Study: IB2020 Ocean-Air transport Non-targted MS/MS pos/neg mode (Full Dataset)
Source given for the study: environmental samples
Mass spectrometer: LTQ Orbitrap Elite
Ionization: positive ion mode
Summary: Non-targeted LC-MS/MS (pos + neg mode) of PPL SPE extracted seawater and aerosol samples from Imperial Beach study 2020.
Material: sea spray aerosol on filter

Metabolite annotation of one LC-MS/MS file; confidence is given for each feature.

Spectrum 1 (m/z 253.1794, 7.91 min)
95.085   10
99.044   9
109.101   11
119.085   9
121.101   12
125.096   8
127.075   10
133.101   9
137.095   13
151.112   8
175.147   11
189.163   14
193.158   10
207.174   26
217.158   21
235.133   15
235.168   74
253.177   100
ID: Formula C15H24O3, ion [M+H]+. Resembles 7-methylidene-10-oxo-4-propan-2-ylundec-5-enoic acid (C=C(C=CC(CCC(=O)O)C(C)C)CCC(C)=O) but not peak for peak; possibly an isomer.
Annotated peaks: 95.085 = C7H11+; 99.044 = C5H7O2+; 109.101 = C8H13+; 119.085 = C9H11+; 121.101 = C9H13+; 127.075 = C7H11O2+; 133.101 = C10H13+; 137.095 = C9H13O+; 175.147 = C13H19+ (C2H6O3 lost); 189.163 = C14H21+ (CH2O2 + H2O lost); 193.158 = C13H21O+ (C2H4O2 lost); 217.158 = C15H21O+ (2 H2O lost); 235.168 = C15H23O2+ (H2O lost); 253.177 = C15H25O3+ precursor

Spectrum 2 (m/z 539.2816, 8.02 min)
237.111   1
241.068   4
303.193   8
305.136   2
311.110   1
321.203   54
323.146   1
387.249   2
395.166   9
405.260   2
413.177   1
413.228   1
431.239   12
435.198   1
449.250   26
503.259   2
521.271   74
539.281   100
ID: C26H44NaO10+; most likely C26H44O10 as [M+Na]+. No structure assigned.
Annotated peaks: 241.068 = C9H14NaO6+; 303.193 = C17H28NaO3+; 321.203 = C17H30NaO4+; 395.166 = C18H28NaO8+; 431.239 = C23H36NaO6+; 449.250 = C23H38NaO7+ (C3H6O3 lost); 521.271 = C26H42NaO9+ (H2O lost); 539.281 = C26H44NaO10+ precursor

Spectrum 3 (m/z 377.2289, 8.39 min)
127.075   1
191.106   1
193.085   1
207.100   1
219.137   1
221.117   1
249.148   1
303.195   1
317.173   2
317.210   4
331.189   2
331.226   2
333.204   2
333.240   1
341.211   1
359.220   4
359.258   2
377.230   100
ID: The ion is C20H34NaO5+.
Ranked candidates for C20H34O5 [M+Na]+: dinoprost, CCCCCC(O)C=CC1C(O)CC(O)C1CC=CCCCC(=O)O (10%); not listed (90%)
Annotated peaks: 127.075 = C7H11O2+; 191.106 = C12H15O2+; 193.085 = C11H13O3+; 207.100 = C12H15O3+; 219.137 = C14H19O2+; 221.117 = C13H17O3+; 249.148 = C15H21O3+; 303.195 = C19H27O3+ (CH7NaO2 lost); 317.210 = C20H29O3+ (H5NaO2 lost); 333.240 = C19H34NaO3+ (CO2 lost); 377.230 = C20H34NaO5+ precursor

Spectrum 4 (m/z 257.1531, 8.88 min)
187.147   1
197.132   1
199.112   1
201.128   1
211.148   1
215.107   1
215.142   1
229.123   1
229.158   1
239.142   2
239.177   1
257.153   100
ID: The ion is C17H21O2+.
Annotated peaks: 187.147 = C14H19+ (C3H2O2 lost); 197.132 = C15H17+ (C2H4O2 lost); 199.112 = C14H15O+ (C3H6O lost); 201.128 = C14H17O+ (C3H4O lost); 211.148 = C16H19+ (CH2O2 lost); 215.107 = C14H15O2+ (C3H6 lost); 215.142 = C15H19O+ (C2H2O lost); 229.158 = C16H21O+ (CO lost); 239.142 = C17H19O+ (H2O lost); 257.153 = C17H21O2+ precursor
